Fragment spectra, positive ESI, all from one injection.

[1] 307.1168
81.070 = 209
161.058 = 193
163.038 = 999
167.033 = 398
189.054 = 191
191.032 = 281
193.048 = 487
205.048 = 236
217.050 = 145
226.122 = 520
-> C16H19O6+; most likely C16H18O6 as [M+H]+. No structure assigned. Observed at 3.4 min.
Peak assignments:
  81.070 C6H9+
  161.058 C10H9O2+
  163.038 C9H7O3+
  167.033 C8H7O4+
  189.054 C11H9O3+
  191.032 C10H7O4+
  193.048 C10H9O4+
  205.048 C11H9O4+

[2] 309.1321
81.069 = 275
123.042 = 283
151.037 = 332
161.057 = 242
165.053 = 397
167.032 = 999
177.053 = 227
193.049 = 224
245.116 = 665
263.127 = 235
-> Ion formula C16H21O6+; adduct and structure open. Observed at 3.1 min.
Peak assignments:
  81.069 C6H9+
  165.053 C9H9O3+
  167.032 C8H7O4+
  177.053 C10H9O3+
  193.049 C10H9O4+
  245.116 C15H17O3+ (CH2O2 + H2O lost)
  263.127 C15H19O4+ (CH2O2 lost)

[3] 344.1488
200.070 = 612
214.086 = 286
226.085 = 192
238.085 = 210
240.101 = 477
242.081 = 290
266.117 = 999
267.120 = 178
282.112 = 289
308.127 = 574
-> C19H22NO5+; most likely C19H21NO5 as [M+H]+. No structure assigned. Observed at 3.2 min.
Ranked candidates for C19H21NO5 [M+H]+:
  Citridone B, CC(O)C1(C)OC(O)C2(C)c3c(ncc(-c4ccccc4)c3O)OC12, p=0.21
  none of these, p=0.79
Peak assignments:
  200.070 C12H10NO2+
  214.086 C13H12NO2+
  226.085 C14H12NO2+
  238.085 C15H12NO2+
  240.101 C15H14NO2+
  266.117 C17H16NO2+ (C2H6O3 lost)
  282.112 C17H16NO3+ (C2H6O2 lost)

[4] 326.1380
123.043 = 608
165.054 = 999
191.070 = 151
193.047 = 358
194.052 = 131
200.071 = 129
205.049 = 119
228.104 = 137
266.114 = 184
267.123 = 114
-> Ion formula C19H20NO4+; adduct and structure open. Observed at 3.3 min.
Peak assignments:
  165.054 C9H9O3+
  193.047 C10H9O4+
  205.049 C11H9O4+
  267.123 C17H17NO2+•

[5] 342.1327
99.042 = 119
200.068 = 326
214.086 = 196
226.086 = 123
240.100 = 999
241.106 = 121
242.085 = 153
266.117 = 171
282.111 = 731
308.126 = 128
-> Ion formula C19H20NO5+; adduct and structure open. Observed at 3.4 min.
Peak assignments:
  99.042 C5H7O2+
  200.068 C12H10NO2+
  214.086 C13H12NO2+
  240.100 C15H14NO2+
  282.111 C17H16NO3+ (C2H4O2 lost)

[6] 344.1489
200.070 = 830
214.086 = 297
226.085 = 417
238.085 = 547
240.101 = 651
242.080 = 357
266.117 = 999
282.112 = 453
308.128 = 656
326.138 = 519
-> C19H22NO5+; most likely C19H21NO5 as [M+H]+. No structure assigned. Observed at 3.2 min.
Ranked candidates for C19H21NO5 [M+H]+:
  Citridone B, CC(O)C1(C)OC(O)C2(C)c3c(ncc(-c4ccccc4)c3O)OC12, p=0.21
  none of these, p=0.79
Peak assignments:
  200.070 C12H10NO2+
  226.085 C14H12NO2+
  238.085 C15H12NO2+
  240.101 C15H14NO2+
  242.080 C14H12NO3+
  266.117 C17H16NO2+ (C2H6O3 lost)
  282.112 C17H16NO3+ (C2H6O2 lost)

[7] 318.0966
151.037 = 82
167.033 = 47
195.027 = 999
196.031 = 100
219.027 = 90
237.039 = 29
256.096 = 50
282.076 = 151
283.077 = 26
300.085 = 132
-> C16H16NO6+; most likely C16H15NO6 as [M+H]+. No structure assigned. Observed at 3.3 min.
Peak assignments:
  151.037 C8H7O3+
  167.033 C8H7O4+
  195.027 C9H7O5+
  219.027 C11H7O5+ (C5H9NO lost)
  256.096 C15H14NO3+ (CH2O3 lost)
  300.085 C16H14NO5+ (H2O lost)

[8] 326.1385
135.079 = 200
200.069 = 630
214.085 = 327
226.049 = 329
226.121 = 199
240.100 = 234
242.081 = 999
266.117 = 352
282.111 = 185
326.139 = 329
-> C19H20NO4+; most likely C19H19NO4 as [M+H]+. No structure assigned. Observed at 3.4 min.
Peak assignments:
  135.079 C9H11O+
  200.069 C12H10NO2+
  214.085 C13H12NO2+
  226.049 C13H8NO3+
  226.121 C15H16NO+
  240.100 C15H14NO2+ (C4H6O2 lost)
  242.081 C14H12NO3+ (C5H8O lost)
  266.117 C17H16NO2+ (C2H4O2 lost)
  282.111 C17H16NO3+ (C2H4O lost)
  326.139 precursor

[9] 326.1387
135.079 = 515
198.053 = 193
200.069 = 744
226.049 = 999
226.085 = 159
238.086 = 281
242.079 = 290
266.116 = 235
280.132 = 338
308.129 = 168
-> C19H20NO4+; most likely C19H19NO4 as [M+H]+. No structure assigned. Observed at 3.5 min.
Peak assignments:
  135.079 C9H11O+
  198.053 C12H8NO2+
  200.069 C12H10NO2+
  226.049 C13H8NO3+
  226.085 C14H12NO2+
  238.086 C15H12NO2+ (C4H8O2 lost)
  242.079 C14H12NO3+ (C5H8O lost)
  266.116 C17H16NO2+ (C2H4O2 lost)
  280.132 C18H18NO2+ (CH2O2 lost)

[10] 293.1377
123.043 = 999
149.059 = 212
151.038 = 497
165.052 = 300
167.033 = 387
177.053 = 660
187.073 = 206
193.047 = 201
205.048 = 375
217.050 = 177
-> Tentative: curvularin (C16H20O5, [M+H]+), CC1CCCCCC(=O)c2c(O)cc(O)cc2CC(=O)O1, or a close isomer. Observed at 3.2 min.
Peak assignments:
  149.059 C9H9O2+
  151.038 C8H7O3+
  167.033 C8H7O4+
  177.053 C10H9O3+
  187.073 C12H11O2+
  193.047 C10H9O4+
  205.048 C11H9O4+ (C5H12O lost)

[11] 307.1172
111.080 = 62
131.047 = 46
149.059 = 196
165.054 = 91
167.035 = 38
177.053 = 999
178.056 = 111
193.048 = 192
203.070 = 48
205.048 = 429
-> C16H19O6+; most likely C16H18O6 as [M+H]+. No structure assigned. Observed at 3.2 min.
Peak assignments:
  111.080 C7H11O+
  131.047 C9H7O+
  149.059 C9H9O2+
  165.054 C9H9O3+
  177.053 C10H9O3+
  193.048 C10H9O4+
  203.070 C12H11O3+
  205.048 C11H9O4+

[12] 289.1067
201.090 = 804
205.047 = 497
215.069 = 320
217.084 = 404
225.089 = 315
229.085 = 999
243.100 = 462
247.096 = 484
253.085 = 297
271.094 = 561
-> Ion formula C16H17O5+; adduct and structure open. Observed at 3.3 min.
Peak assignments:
  201.090 C13H13O2+ (C3H4O3 lost)
  215.069 C13H11O3+ (C3H6O2 lost)
  217.084 C13H13O3+ (C3H4O2 lost)
  225.089 C15H13O2+ (CH2O2 + H2O lost)
  229.085 C14H13O3+ (C2H4O2 lost)
  243.100 C15H15O3+ (CH2O2 lost)
  253.085 C16H13O3+ (2 H2O lost)
  271.094 C16H15O4+ (H2O lost)

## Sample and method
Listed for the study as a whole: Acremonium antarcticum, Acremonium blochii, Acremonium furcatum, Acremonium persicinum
MS platform: impact HD
Preparation in this study: Fungi grown on Cheerios-based medium, extracted, analysed by LC-MS/MS on a Bruker impact HD QTOF.
Medium: Cheerios-based medium
Method: LC-MS/MS, Bruker impact HD
Data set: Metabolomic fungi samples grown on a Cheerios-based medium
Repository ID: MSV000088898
